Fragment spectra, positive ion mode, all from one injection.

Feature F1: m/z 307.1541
95.0861:24[C7H11+] 105.0704:18[C8H9+] 107.0860:27[C8H11+] 109.1017:22[C8H13+] 119.0857:28[C9H11+] 121.1015:21[C9H13+] 131.0858:19[C10H11+] 133.1013:24[C10H13+] 135.0804:19[C9H11O+] 145.1014:32[C11H13+] 147.1169:19[C11H15+] 159.1170:36[C12H15+] 171.1170:18[C13H15+] 173.0960:23[C12H13O+] 173.1323:21[C13H17+] 187.1120:26[C13H15O+] 187.1487:19[C14H19+] 191.1067:20[C12H15O2+] 201.1642:21[C15H21+] 215.1069:25[C14H15O2+] 229.1589:30[C16H21O+] 247.1322:23 247.1696:40 257.1538:18 275.1645:39 289.1801:19 289.2165:23 307.1538:100[precursor]
Best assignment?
The ion is C17H23O5+. This ion alone may not settle the call. Retention time: 10.1 min.

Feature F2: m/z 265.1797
81.0704:4[C6H9+] 93.0704:4[C7H9+] 95.0860:5[C7H11+] 107.0859:6[C8H11+] 121.1014:7[C9H13+] 135.1169:5[C10H15+] 145.1012:5[C11H13+] 147.1169:5[C11H15+] 149.0962:8[C10H13O+] 173.1325:6[C13H17+] 177.0910:8[C11H13O2+] 187.1482:6[C14H19+] 205.1587:28[C14H21O+] 215.1429:6[C15H19O+] 233.1536:100[C15H21O2+] 265.1803:15[precursor]
Which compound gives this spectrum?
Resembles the [M+H]+ spectrum of 9a-hydroxy-3,4a,5-trimethyl-5,6,7,8,8a,9-hexahydro-4H-benzo[f][1]benzofuran-2-one (CC1=C2CC3(C)C(C)CCCC3CC2(O)OC1=O, m/z 251.1642); the precursor differs by +CH2. Ion C16H25O3+, neutral C16H24O3. Treat the relationship as a lead only. Retention time: 10.2 min.

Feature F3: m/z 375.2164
81.0706:34[C6H9+] 93.0702:30[C7H9+] 95.0860:34[C7H11+] 107.0859:32[C8H11+] 119.0857:40[C9H11+] 121.1013:30[C9H13+] 133.1012:38[C10H13+] 145.1017:34[C11H13+] 157.1014:31[C12H13+] 171.1169:38[C13H15+] 185.1319:31 195.1168:31[C15H15+] 199.1118:33[C14H15O+] 209.1330:30[C16H17+] 227.1428:34 237.1280:34 241.1228:46[C16H17O2+] 241.1583:36 255.1382:50[C17H19O2+] 269.1543:32[C18H21O2+] 283.1334:56 283.1696:49[C19H23O2+] 297.1852:34[C20H25O2+] 315.1591:57[C19H23O4+] 315.1962:86[C20H27O3+] 343.1539:49 343.1910:100[C21H27O4+] 375.2166:61[precursor]
Best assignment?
The ion is C22H31O5+. Retention time: 10.2 min.

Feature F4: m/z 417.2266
81.0705:41[C6H9+] 93.0703:39[C7H9+] 95.0859:50[C7H11+] 105.0702:34[C8H9+] 107.0859:49[C8H11+] 109.0651:33[C7H9O+] 109.1015:44[C8H13+] 119.0858:48[C9H11+] 121.1013:50[C9H13+] 123.0806:29[C8H11O+] 133.1012:41[C10H13+] 135.0804:39[C9H11O+] 135.1169:29[C10H15+] 145.1013:31[C11H13+] 147.1169:30[C11H15+] 149.0961:30[C10H13O+] 157.1012:42[C12H13+] 159.1172:42[C12H15+] 161.0959:29[C11H13O+] 171.1165:37[C13H15+] 173.0960:29[C12H13O+] 187.1117:43[C13H15O+] 307.1691:37[C21H23O2+] 325.1798:36[C21H25O3+] 339.1951:31 367.1900:46 385.2022:43[C23H29O5+] 417.2285:100[precursor]
Identity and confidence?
The ion is C24H33O6+. Retention time: 10.2 min.

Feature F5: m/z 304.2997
91.0548:47[C7H7+] 212.2373:26[C14H30N+] 304.2999:100[precursor]
Annotation?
The ion is C21H38N+. Likely class: Benzene and substituted derivatives. Retention time: 10.0 min.

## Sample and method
Source given for the study: environmental samples
Mass spectrometer: Q Exactive
Preparation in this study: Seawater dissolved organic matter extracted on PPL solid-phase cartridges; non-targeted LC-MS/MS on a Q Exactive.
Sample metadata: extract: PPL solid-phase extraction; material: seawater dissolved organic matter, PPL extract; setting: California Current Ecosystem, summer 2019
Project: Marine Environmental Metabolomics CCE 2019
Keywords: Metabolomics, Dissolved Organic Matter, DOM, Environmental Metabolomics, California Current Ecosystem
